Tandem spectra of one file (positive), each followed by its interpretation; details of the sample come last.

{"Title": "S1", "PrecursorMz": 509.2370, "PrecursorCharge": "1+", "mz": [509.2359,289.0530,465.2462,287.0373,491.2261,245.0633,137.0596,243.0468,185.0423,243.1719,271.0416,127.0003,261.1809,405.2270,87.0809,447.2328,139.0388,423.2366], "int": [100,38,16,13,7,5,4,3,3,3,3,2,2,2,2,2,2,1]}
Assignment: Likely formula C24H38O10 ([M+Na]+, ion C24H38NaO10+). Elutes at 6.2 min.
Assigned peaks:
87.0809 C5H11O+
127.0003 C3H4NaO4+
137.0596 C8H9O2+
139.0388 C7H7O3+
185.0423 C6H10NaO5+
243.0468 C8H12NaO7+
243.1719 C15H24NaO+
245.0633 C8H14NaO7+
271.0416 C9H12NaO8+
287.0373 C9H12NaO9+
289.0530 C9H14NaO9+
465.2462 C23H38NaO8+
491.2261 C24H36NaO9+
509.2359 precursor

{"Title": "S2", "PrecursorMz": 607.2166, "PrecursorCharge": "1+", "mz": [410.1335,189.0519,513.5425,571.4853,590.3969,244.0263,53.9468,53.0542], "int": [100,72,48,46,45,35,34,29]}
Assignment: Unknown. Elutes at 6.2 min.

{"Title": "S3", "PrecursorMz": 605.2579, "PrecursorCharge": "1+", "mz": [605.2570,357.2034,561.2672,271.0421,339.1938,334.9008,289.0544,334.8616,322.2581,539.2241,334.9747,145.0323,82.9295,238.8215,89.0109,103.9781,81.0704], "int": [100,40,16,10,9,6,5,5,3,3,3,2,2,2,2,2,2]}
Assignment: Likely formula C29H42O12 ([M+Na]+, ion C29H42NaO12+). Elutes at 6.2 min.
Assigned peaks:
81.0704 C6H9+
271.0421 C9H12NaO8+
339.1938 C20H28NaO3+
357.2034 C20H30NaO4+
561.2672 C28H42NaO10+
605.2570 precursor

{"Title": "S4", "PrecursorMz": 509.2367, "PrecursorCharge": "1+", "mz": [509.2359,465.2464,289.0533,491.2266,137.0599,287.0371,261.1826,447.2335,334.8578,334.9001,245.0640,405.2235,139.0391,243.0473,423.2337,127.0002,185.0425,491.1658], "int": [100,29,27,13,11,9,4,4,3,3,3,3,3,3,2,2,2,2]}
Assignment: Likely formula C24H38O10 ([M+Na]+, ion C24H38NaO10+). Elutes at 6.3 min.
Assigned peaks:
127.0002 C3H4NaO4+
137.0599 C8H9O2+
139.0391 C7H7O3+
185.0425 C6H10NaO5+
243.0473 C8H12NaO7+
245.0640 C8H14NaO7+
261.1826 C15H26NaO2+
287.0371 C9H12NaO9+
289.0533 C9H14NaO9+
405.2235 C21H34NaO6+
423.2337 C21H36NaO7+
447.2335 C23H36NaO7+
465.2464 C23H38NaO8+
491.2266 C24H36NaO9+
509.2359 precursor

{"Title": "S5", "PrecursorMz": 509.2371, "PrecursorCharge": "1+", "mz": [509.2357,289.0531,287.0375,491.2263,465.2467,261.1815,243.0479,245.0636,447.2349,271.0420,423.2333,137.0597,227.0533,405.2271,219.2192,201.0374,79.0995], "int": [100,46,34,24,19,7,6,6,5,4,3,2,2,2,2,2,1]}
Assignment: Likely formula C24H38O10 ([M+Na]+, ion C24H38NaO10+). Elutes at 6.3 min.
Assigned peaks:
137.0597 C8H9O2+
227.0533 C8H12NaO6+
243.0479 C8H12NaO7+
245.0636 C8H14NaO7+
261.1815 C15H26NaO2+
271.0420 C9H12NaO8+
287.0375 C9H12NaO9+
289.0531 C9H14NaO9+
447.2349 C23H36NaO7+
465.2467 C23H38NaO8+
491.2263 C24H36NaO9+
509.2357 precursor

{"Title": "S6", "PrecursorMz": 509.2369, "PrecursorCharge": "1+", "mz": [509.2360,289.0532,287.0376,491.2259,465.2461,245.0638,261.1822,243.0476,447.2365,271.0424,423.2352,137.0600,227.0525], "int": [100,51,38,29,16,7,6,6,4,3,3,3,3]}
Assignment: Likely formula C24H38O10 ([M+Na]+, ion C24H38NaO10+). Elutes at 6.3 min.
Assigned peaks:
137.0600 C8H9O2+
227.0525 C8H12NaO6+
243.0476 C8H12NaO7+
245.0638 C8H14NaO7+
261.1822 C15H26NaO2+
271.0424 C9H12NaO8+
287.0376 C9H12NaO9+
289.0532 C9H14NaO9+
423.2352 C21H36NaO7+
447.2365 C23H36NaO7+
465.2461 C23H38NaO8+
491.2259 C24H36NaO9+
509.2360 precursor

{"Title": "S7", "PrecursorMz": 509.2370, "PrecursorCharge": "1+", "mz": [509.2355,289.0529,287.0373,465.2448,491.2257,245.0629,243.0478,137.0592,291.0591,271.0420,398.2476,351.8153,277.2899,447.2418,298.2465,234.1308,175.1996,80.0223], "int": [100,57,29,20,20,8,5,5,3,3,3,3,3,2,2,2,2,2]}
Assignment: Likely formula C24H38O10 ([M+Na]+, ion C24H38NaO10+). Elutes at 6.3 min.
Assigned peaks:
137.0592 C8H9O2+
243.0478 C8H12NaO7+
245.0629 C8H14NaO7+
271.0420 C9H12NaO8+
287.0373 C9H12NaO9+
289.0529 C9H14NaO9+
465.2448 C23H38NaO8+
491.2257 C24H36NaO9+
509.2355 precursor

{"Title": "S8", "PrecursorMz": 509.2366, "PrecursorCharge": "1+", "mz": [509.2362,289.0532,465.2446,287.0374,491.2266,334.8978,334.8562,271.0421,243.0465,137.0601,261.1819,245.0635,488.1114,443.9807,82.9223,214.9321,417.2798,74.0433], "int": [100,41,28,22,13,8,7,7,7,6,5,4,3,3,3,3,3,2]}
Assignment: Likely formula C24H38O10 ([M+Na]+, ion C24H38NaO10+). Elutes at 6.3 min.
Assigned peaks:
137.0601 C8H9O2+
243.0465 C8H12NaO7+
245.0635 C8H14NaO7+
261.1819 C15H26NaO2+
271.0421 C9H12NaO8+
287.0374 C9H12NaO9+
289.0532 C9H14NaO9+
465.2446 C23H38NaO8+
491.2266 C24H36NaO9+
509.2362 precursor

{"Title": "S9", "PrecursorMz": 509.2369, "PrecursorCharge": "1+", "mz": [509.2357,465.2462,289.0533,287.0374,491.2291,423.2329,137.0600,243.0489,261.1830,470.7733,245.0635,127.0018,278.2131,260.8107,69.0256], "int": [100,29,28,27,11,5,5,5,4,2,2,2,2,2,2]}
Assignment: Likely formula C24H38O10 ([M+Na]+, ion C24H38NaO10+). Elutes at 6.3 min.
Assigned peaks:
127.0018 C5H3O4+
137.0600 C8H9O2+
245.0635 C8H14NaO7+
261.1830 C15H26NaO2+
287.0374 C9H12NaO9+
289.0533 C9H14NaO9+
465.2462 C23H38NaO8+
509.2357 precursor

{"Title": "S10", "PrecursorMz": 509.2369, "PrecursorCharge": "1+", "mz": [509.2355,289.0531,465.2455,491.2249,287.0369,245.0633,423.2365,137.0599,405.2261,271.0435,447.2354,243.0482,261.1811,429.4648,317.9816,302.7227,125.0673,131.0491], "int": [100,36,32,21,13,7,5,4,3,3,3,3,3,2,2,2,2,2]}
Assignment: Likely formula C24H38O10 ([M+Na]+, ion C24H38NaO10+). Elutes at 6.3 min.
Assigned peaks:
131.0491 C9H7O+
137.0599 C8H9O2+
243.0482 C8H12NaO7+
245.0633 C8H14NaO7+
271.0435 C9H12NaO8+
287.0369 C9H12NaO9+
289.0531 C9H14NaO9+
423.2365 C21H36NaO7+
447.2354 C23H36NaO7+
465.2455 C23H38NaO8+
491.2249 C24H36NaO9+
509.2355 precursor

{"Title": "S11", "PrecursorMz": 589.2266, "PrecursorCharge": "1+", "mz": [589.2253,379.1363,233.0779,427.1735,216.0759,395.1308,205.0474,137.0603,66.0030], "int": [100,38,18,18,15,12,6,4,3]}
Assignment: Likely formula C28H38O12 ([M+Na]+, ion C28H38NaO12+). Elutes at 6.3 min.
Assigned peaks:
137.0603 C8H9O2+
205.0474 C9H10NaO4+
216.0759 C11H13NaO3+•
233.0779 C11H14NaO4+
379.1363 C17H24NaO8+
395.1308 C17H24NaO9+
427.1735 C22H28NaO7+
589.2253 precursor

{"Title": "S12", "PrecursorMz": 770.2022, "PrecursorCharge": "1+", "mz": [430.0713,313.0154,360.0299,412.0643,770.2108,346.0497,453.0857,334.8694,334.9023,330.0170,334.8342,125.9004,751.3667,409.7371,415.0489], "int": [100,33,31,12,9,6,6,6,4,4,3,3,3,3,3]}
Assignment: Unassigned. Elutes at 6.4 min.

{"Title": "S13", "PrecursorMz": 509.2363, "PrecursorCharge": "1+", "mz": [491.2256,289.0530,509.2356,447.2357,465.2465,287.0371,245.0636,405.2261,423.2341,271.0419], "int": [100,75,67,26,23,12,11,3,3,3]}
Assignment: Likely formula C24H38O10 ([M+Na]+, ion C24H38NaO10+). Elutes at 6.4 min.
Assigned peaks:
245.0636 C8H14NaO7+
287.0371 C9H12NaO9+
289.0530 C9H14NaO9+
447.2357 C23H36NaO7+
465.2465 C23H38NaO8+
491.2256 C24H36NaO9+
509.2356 precursor

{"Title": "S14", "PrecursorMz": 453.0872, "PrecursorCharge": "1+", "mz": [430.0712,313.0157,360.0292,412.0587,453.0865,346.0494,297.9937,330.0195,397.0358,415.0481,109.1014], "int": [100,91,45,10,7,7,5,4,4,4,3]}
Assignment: Unassigned. Elutes at 6.4 min.

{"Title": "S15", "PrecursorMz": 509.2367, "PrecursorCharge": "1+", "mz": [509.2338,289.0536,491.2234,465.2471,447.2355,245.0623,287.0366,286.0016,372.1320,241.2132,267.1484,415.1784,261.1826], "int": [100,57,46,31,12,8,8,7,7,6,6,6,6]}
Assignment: Likely formula C24H38O10 ([M+Na]+, ion C24H38NaO10+). Elutes at 6.4 min.
Assigned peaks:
245.0623 C8H14NaO7+
261.1826 C15H26NaO2+
287.0366 C9H12NaO9+
289.0536 C9H14NaO9+
447.2355 C23H36NaO7+
465.2471 C23H38NaO8+
491.2234 C24H36NaO9+
509.2338 precursor

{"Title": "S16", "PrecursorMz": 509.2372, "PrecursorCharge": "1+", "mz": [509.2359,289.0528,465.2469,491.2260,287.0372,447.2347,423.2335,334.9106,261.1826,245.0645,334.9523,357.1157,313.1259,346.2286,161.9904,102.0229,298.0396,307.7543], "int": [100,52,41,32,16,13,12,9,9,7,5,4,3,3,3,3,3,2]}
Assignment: Likely formula C24H38O10 ([M+Na]+, ion C24H38NaO10+). Elutes at 6.5 min.
Assigned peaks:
261.1826 C15H26NaO2+
287.0372 C9H12NaO9+
289.0528 C9H14NaO9+
313.1259 C13H22NaO7+
357.1157 C14H22NaO9+
423.2335 C21H36NaO7+
447.2347 C23H36NaO7+
465.2469 C23H38NaO8+
491.2260 C24H36NaO9+
509.2359 precursor

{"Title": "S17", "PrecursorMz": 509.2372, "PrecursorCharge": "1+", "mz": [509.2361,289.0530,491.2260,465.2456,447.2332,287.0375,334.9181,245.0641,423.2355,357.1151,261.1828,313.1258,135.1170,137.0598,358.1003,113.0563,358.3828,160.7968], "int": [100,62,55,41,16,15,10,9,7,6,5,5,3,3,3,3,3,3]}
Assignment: Likely formula C24H38O10 ([M+Na]+, ion C24H38NaO10+). Elutes at 6.5 min.
Assigned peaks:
135.1170 C10H15+
137.0598 C8H9O2+
245.0641 C8H14NaO7+
261.1828 C15H26NaO2+
287.0375 C9H12NaO9+
289.0530 C9H14NaO9+
313.1258 C13H22NaO7+
357.1151 C14H22NaO9+
423.2355 C21H36NaO7+
465.2456 C23H38NaO8+
491.2260 C24H36NaO9+
509.2361 precursor

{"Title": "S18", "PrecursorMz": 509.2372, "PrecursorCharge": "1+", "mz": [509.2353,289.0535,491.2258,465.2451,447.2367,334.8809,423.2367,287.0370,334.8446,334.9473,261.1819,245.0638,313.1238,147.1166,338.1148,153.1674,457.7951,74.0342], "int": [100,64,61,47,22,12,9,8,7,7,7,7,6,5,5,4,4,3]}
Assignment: Likely formula C24H38O10 ([M+Na]+, ion C24H38NaO10+). Elutes at 6.5 min.
Assigned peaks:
147.1166 C11H15+
245.0638 C8H14NaO7+
261.1819 C15H26NaO2+
287.0370 C9H12NaO9+
289.0535 C9H14NaO9+
423.2367 C21H36NaO7+
447.2367 C23H36NaO7+
465.2451 C23H38NaO8+
491.2258 C24H36NaO9+
509.2353 precursor

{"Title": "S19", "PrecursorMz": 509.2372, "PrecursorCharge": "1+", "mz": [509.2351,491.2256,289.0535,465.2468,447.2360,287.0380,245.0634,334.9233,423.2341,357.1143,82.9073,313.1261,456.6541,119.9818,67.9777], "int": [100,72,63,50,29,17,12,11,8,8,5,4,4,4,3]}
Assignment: Likely formula C24H38O10 ([M+Na]+, ion C24H38NaO10+). Elutes at 6.5 min.
Assigned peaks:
245.0634 C8H14NaO7+
287.0380 C9H12NaO9+
289.0535 C9H14NaO9+
313.1261 C13H22NaO7+
357.1143 C14H22NaO9+
423.2341 C21H36NaO7+
447.2360 C23H36NaO7+
465.2468 C23H38NaO8+
491.2256 C24H36NaO9+
509.2351 precursor

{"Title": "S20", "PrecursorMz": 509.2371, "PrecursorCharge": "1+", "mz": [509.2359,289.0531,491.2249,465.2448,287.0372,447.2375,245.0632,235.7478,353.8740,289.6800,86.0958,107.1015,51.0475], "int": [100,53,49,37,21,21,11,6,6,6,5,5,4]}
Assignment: Not annotated. Elutes at 6.5 min.

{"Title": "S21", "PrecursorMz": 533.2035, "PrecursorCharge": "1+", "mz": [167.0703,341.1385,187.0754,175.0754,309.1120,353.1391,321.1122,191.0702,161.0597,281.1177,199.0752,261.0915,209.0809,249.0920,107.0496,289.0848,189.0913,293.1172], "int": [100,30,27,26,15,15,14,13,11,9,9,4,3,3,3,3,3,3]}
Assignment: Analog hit: Dehydrodiconiferyl alcohol 4-O-beta-D-glucopyranoside | COc1cc(C2Oc3c(OC)cc(C=CCO)cc3C2CO)ccc1OC1OC(CO)C(O)C(O)C1O | [M+H-H2O]+ | delta +30.0106 | +CH2O. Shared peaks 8, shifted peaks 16. That gives C27H33O11+. The link is tentative. Elutes at 6.5 min.
Assigned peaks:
161.0597 C10H9O2+
167.0703 C9H11O3+
175.0754 C11H11O2+
187.0754 C12H11O2+
189.0913 C12H13O2+
191.0702 C11H11O3+
199.0752 C13H11O2+
249.0920 C17H13O2+
261.0915 C18H13O2+
281.1177 C18H17O3+
289.0848 C19H13O3+
293.1172 C19H17O3+
309.1120 C19H17O4+
321.1122 C20H17O4+
341.1385 C20H21O5+
353.1391 C21H21O5+

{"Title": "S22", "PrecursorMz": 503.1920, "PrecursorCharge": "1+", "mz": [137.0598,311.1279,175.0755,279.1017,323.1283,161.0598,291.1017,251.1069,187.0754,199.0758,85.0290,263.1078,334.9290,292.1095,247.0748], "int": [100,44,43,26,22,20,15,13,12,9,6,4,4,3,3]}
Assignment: The ion is C26H31O10+. Elutes at 6.6 min.
Assigned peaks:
85.0290 C4H5O2+
137.0598 C8H9O2+
161.0598 C10H9O2+
175.0755 C11H11O2+
187.0754 C12H11O2+
199.0758 C13H11O2+
251.1069 C17H15O2+
279.1017 C18H15O3+
291.1017 C19H15O3+
311.1279 C19H19O4+
323.1283 C20H19O4+

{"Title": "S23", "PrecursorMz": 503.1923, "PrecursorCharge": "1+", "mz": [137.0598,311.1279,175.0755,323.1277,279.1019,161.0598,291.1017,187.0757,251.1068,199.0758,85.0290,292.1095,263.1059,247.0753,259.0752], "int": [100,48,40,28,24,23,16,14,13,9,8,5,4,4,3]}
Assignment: The ion is C26H31O10+. Elutes at 6.6 min.
Assigned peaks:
85.0290 C4H5O2+
137.0598 C8H9O2+
161.0598 C10H9O2+
175.0755 C11H11O2+
187.0757 C12H11O2+
199.0758 C13H11O2+
251.1068 C17H15O2+
279.1019 C18H15O3+
291.1017 C19H15O3+
311.1279 C19H19O4+
323.1277 C20H19O4+

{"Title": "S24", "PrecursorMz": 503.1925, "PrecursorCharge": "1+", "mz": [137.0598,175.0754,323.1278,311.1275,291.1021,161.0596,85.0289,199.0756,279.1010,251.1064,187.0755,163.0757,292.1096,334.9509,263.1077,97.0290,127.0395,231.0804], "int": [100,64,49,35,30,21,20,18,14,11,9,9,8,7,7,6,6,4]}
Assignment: The ion is C26H31O10+. Elutes at 6.7 min.
Assigned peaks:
85.0289 C4H5O2+
97.0290 C5H5O2+
127.0395 C6H7O3+
137.0598 C8H9O2+
161.0596 C10H9O2+
163.0757 C10H11O2+
175.0754 C11H11O2+
187.0755 C12H11O2+
199.0756 C13H11O2+
231.0804 C17H11O+
251.1064 C17H15O2+
263.1077 C18H15O2+
279.1010 C18H15O3+
291.1021 C19H15O3+
311.1275 C19H19O4+
323.1278 C20H19O4+

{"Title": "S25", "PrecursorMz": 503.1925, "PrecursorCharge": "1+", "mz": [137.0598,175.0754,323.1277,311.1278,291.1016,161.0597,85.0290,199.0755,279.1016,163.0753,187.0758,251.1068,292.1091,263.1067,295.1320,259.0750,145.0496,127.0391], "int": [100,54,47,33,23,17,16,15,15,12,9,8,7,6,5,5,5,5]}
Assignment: The ion is C26H31O10+. Elutes at 6.7 min.
Assigned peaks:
85.0290 C4H5O2+
127.0391 C6H7O3+
137.0598 C8H9O2+
145.0496 C6H9O4+
161.0597 C10H9O2+
163.0753 C10H11O2+
175.0754 C11H11O2+
187.0758 C12H11O2+
199.0755 C13H11O2+
251.1068 C17H15O2+
259.0750 C18H11O2+
263.1067 C18H15O2+
279.1016 C18H15O3+
291.1016 C19H15O3+
295.1320 C19H19O3+
311.1278 C19H19O4+
323.1277 C20H19O4+

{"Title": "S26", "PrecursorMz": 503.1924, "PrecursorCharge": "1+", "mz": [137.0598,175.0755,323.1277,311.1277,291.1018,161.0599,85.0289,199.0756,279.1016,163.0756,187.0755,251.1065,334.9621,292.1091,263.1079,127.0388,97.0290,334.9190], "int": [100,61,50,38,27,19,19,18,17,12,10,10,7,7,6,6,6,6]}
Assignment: The ion is C26H31O10+. Elutes at 6.7 min.
Assigned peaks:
85.0289 C4H5O2+
97.0290 C5H5O2+
127.0388 C6H7O3+
137.0598 C8H9O2+
161.0599 C10H9O2+
163.0756 C10H11O2+
175.0755 C11H11O2+
187.0755 C12H11O2+
199.0756 C13H11O2+
251.1065 C17H15O2+
263.1079 C18H15O2+
279.1016 C18H15O3+
291.1018 C19H15O3+
311.1277 C19H19O4+
323.1277 C20H19O4+

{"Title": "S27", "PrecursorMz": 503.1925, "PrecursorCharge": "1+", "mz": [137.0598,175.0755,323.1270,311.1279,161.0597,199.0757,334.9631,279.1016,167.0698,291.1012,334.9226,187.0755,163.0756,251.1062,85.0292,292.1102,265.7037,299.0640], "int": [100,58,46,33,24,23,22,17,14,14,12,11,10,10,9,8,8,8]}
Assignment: The ion is C26H31O10+. Elutes at 6.7 min.
Assigned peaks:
85.0292 C4H5O2+
137.0598 C8H9O2+
161.0597 C10H9O2+
163.0756 C10H11O2+
167.0698 C9H11O3+
175.0755 C11H11O2+
187.0755 C12H11O2+
199.0757 C13H11O2+
251.1062 C17H15O2+
279.1016 C18H15O3+
291.1012 C19H15O3+
311.1279 C19H19O4+
323.1270 C20H19O4+

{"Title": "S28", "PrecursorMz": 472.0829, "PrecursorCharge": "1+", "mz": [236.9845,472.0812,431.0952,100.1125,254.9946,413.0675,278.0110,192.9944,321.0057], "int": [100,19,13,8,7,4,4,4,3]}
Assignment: No confident match or formula. Elutes at 6.9 min.

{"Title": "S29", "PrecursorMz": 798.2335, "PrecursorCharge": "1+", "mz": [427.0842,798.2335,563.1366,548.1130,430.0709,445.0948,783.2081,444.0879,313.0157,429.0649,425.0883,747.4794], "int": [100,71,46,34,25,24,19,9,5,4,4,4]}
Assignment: No confident match or formula. Elutes at 6.9 min.

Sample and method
Sample origin: Forsythia
Mass spectrometer: Orbitrap Fusion
Study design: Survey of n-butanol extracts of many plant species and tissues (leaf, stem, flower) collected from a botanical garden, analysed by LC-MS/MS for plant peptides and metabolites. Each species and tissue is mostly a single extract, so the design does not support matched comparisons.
Material: stem
Setting: botanical garden, adult live plants
Dataset: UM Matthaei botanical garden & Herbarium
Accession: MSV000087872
